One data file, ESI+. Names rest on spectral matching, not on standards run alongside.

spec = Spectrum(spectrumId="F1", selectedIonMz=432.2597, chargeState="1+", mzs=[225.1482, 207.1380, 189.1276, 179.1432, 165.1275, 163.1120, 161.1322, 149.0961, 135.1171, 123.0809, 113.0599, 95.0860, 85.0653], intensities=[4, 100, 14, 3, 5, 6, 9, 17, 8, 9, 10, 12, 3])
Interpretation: Likely formula C21H34O8 ([M+NH4]+, ion C21H38NO8+). Estimated probability 0.95. It comes off at 4.0 min.
Annotated peaks: 207.1380 C13H19O2+; 189.1276 C13H17O+; 165.1275 C11H17O+; 163.1120 C11H15O+; 161.1322 C12H17+; 149.0961 C10H13O+; 135.1171 C10H15+; 123.0809 C8H11O+; 113.0599 C6H9O2+; 95.0860 C7H11+

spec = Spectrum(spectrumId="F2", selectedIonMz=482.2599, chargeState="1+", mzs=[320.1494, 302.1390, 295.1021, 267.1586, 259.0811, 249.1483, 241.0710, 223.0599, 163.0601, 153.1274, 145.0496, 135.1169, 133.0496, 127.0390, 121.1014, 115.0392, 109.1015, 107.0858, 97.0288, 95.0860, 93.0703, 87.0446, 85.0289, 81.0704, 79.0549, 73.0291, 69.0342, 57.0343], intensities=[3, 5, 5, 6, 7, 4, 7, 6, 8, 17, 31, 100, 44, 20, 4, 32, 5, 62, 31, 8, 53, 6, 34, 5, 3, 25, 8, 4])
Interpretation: Likely formula C21H36O11 ([M+NH4]+, ion C21H40NO11+). Estimated probability 1.00. It comes off at 4.1 min.
Annotated peaks: 295.1021 C11H19O9+; 259.0811 C11H15O7+; 241.0710 C11H13O6+; 223.0599 C11H11O5+; 163.0601 C6H11O5+; 153.1274 C10H17O+; 145.0496 C6H9O4+; 135.1169 C10H15+; 133.0496 C5H9O4+; 127.0390 C6H7O3+; 115.0392 C5H7O3+; 109.1015 C8H13+; 107.0858 C8H11+; 97.0288 C5H5O2+; 95.0860 C7H11+; 93.0703 C7H9+; 87.0446 C4H7O2+; 85.0289 C4H5O2+; 81.0704 C6H9+; 73.0291 C3H5O2+; 69.0342 C4H5O+; 57.0343 C3H5O+

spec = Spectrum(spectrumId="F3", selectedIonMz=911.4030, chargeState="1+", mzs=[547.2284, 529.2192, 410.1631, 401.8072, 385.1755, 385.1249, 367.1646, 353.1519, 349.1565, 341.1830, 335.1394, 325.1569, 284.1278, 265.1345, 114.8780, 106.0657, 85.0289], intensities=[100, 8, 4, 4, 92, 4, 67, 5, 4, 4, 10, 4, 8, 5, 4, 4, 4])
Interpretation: Not annotated. It comes off at 4.0 min.

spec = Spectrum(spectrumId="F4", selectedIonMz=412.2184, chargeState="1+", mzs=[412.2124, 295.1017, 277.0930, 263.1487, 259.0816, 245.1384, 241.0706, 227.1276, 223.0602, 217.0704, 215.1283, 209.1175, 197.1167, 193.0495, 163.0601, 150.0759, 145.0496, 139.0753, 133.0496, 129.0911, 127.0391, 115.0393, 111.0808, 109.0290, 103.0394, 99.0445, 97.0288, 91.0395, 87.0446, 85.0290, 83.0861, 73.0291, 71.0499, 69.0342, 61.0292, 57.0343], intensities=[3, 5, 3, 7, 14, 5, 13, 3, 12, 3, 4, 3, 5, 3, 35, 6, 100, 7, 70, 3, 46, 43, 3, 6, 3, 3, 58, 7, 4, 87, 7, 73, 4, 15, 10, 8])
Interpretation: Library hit: 3-Hexenylvicianoside; C17H30O10; [M+NH4]+; O1CC(O)C(O)C(O)C1OCC1OC(OCCC=CCC)C(O)C(O)C1O. Regioisomers cannot be ruled out by MS2. It comes off at 4.2 min.
Annotated peaks: 295.1017 C11H19O9+; 263.1487 C12H23O6+; 245.1384 C12H21O5+; 223.0602 C11H11O5+; 217.0704 C9H13O6+; 215.1283 C11H19O4+; 209.1175 C12H17O3+; 197.1167 C11H17O3+; 193.0495 C10H9O4+; 163.0601 C6H11O5+; 150.0759 C5H12NO4+; 145.0496 C6H9O4+; 139.0753 C8H11O2+; 133.0496 C5H9O4+; 129.0911 C7H13O2+; 127.0391 C6H7O3+; 115.0393 C5H7O3+; 111.0808 C7H11O+; 109.0290 C6H5O2+; 103.0394 C4H7O3+; 99.0445 C5H7O2+; 97.0288 C5H5O2+; 91.0395 C3H7O3+; 85.0290 C4H5O2+; 83.0861 C6H11+; 73.0291 C3H5O2+; 71.0499 C4H7O+; 69.0342 C4H5O+; 61.0292 C2H5O2+; 57.0343 C3H5O+

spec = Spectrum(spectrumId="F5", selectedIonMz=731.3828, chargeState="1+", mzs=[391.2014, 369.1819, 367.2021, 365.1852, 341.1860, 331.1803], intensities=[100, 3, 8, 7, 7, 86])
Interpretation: Unassigned. It comes off at 4.1 min.

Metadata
Organism or sample type: Hedera canariensis
Mass spectrometer: Orbitrap Fusion
Material: leaf
Setting: botanical garden, adult live plants
Project: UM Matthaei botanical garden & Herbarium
